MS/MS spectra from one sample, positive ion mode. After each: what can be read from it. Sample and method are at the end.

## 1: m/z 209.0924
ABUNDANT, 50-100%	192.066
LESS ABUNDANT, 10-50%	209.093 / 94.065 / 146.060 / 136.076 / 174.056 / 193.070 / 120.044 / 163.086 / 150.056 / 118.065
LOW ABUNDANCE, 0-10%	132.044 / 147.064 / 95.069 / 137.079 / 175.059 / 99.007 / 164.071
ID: [M+H]+, C10H12N2O3, Nc1ccccc1C(=O)CC(N)C(=O)O, Kynurenine [level 2]. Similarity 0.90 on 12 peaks. Retention time: 1.0 min.
Annotated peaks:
- m/z 94.065 C6H8N+ from *c1ccccc1N
- m/z 99.007 C4H3O3+
- m/z 118.065 C8H8N+
- m/z 120.044 C7H6NO+ from *C(=O)c1ccccc1N
- m/z 136.076 C8H10NO+ from *CC(=O)c1ccccc1N
- m/z 146.060 C9H8NO+
- m/z 150.056 C8H8NO2+
- m/z 163.086 C9H11N2O+
- m/z 164.071 C9H10NO2+
- m/z 174.056 C10H8NO2+
- m/z 192.066 C10H10NO3+
- m/z 209.093 C10H13N2O3+ precursor

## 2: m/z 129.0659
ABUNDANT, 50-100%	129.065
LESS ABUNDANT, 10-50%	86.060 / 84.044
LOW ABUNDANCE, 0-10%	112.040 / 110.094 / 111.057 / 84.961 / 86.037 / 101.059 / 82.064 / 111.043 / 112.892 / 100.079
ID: C5H9N2O2+; most likely C5H8N2O2 as [M+H]+. No structure assigned. Retention time: 0.7 min.
Candidates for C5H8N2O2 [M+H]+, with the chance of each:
- 5,6-dihydro thymine, CC1CNC(=O)NC1=O (0.12)
- 1,3-Diazepane-2,4-dione, O=C1CCCNC(=O)N1 (0.06)
- 5,5-Dimethylhydantoin, CC1(C)NC(=O)NC1=O (0.05)
- none of these (0.77)
Annotated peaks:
- m/z 84.044 C4H6NO+
- m/z 86.060 C4H8NO+
- m/z 112.040 C5H6NO2+
- m/z 129.065 C5H9N2O2+ precursor

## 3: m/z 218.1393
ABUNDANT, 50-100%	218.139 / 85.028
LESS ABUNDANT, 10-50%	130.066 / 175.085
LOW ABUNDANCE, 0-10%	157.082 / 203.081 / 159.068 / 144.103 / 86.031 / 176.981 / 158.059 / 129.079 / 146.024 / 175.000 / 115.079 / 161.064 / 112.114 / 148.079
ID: Ion formula C10H20NO4+; adduct and structure open. Retention time: 0.7 min.
Annotated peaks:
- m/z 85.028 C4H5O2+
- m/z 130.066 C9H8N+
- m/z 218.139 C10H20NO4+ precursor

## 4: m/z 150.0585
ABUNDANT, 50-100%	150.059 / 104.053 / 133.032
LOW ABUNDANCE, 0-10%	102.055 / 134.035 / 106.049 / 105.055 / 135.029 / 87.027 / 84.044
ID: Ion formula C5H12NO2S+; adduct and structure open. Retention time: 0.4 min.
Annotated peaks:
- m/z 102.055 C4H8NO2+
- m/z 104.053 C4H10NS+
- m/z 133.032 C5H9O2S+
- m/z 150.059 C5H12NO2S+ precursor

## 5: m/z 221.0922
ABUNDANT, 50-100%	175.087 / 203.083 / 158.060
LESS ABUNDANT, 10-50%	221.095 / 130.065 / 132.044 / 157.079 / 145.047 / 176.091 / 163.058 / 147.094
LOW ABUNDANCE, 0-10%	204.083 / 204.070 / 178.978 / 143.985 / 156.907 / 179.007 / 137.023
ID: C11H13N2O3+; most likely C11H12N2O3 as [M+H]+. No structure assigned. Retention time: 0.7 min.
Candidates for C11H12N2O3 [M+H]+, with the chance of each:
- Oxindolylalanine, NC(CC1C(=O)Nc2ccccc21)C(=O)O (0.38)
- 2-amino-3-(3-hydroxyindol-3-yl)propanoic acid, NC(CC1(O)C=Nc2ccccc21)C(=O)O (0.06)
- O=CC1CC2(O)c3ccccc3NC2(O)N1 (0.04)
- none of these (0.52)
Annotated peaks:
- m/z 130.065 C9H8N+
- m/z 132.044 C8H6NO+
- m/z 137.023 C7H5O3+
- m/z 158.060 C10H8NO+
- m/z 175.087 C10H11N2O+
- m/z 203.083 C11H11N2O2+
- m/z 221.095 C11H13N2O3+ precursor

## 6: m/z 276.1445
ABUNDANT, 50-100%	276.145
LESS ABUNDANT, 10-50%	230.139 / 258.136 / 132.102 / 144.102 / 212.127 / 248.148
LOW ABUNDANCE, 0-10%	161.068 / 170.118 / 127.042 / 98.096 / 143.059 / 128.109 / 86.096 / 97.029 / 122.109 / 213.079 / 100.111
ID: Ion formula C12H22NO6+; adduct and structure open. Likely class: Carboxylic acids and derivatives. Retention time: 0.7 min.
Annotated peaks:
- m/z 86.096 C5H12N+
- m/z 97.029 C5H5O2+
- m/z 127.042 C9H5N+•
- m/z 132.102 C6H14NO2+
- m/z 144.102 C7H14NO2+
- m/z 170.118 C9H16NO2+
- m/z 230.139 C11H20NO4+
- m/z 276.145 C12H22NO6+ precursor

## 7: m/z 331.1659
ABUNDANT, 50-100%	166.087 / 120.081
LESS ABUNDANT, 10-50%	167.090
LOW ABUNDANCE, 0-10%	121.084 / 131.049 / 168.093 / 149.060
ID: Ion formula C18H23N2O4+; adduct and structure open. Retention time: 1.1 min.
Annotated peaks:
- m/z 120.081 C8H10N+
- m/z 166.087 C9H12NO2+

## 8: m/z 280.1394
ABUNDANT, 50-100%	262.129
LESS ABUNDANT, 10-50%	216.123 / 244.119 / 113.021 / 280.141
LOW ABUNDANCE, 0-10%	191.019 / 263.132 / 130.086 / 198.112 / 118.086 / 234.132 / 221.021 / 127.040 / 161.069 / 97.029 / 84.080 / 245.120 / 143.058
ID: C11H22NO7+; most likely C11H21NO7 as [M+H]+. No structure assigned. Likely class: Carboxylic acids and derivatives. Retention time: 0.4 min.
Candidates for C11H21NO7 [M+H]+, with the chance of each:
- N-(1-Deoxy-1-fructosyl)valine, CC(C)C(NCC1(O)OC(CO)C(O)C1O)C(=O)O (0.15)
- CC(C)C(NCC(=O)C(O)C(O)C(O)CO)C(=O)O (0.08)
- N-(1-deoxy-fructopyranos-1-yl)-valine betaine, CC(C)C(NCC1(O)OCC(O)C(O)C1O)C(=O)O (0.07)
- none of these (0.70)
Annotated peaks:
- m/z 118.086 C5H12NO2+
- m/z 130.086 C6H12NO2+
- m/z 216.123 C10H18NO4+
- m/z 244.119 C11H18NO5+
- m/z 262.129 C11H20NO6+
- m/z 280.141 C11H22NO7+ precursor

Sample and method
Organism or sample type: Homo sapiens
Mass spectrometer: maXis 4G
Preparation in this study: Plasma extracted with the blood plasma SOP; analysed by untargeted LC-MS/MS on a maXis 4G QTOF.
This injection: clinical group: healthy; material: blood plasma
Data set: Nobel twin study blood plasma
Accession: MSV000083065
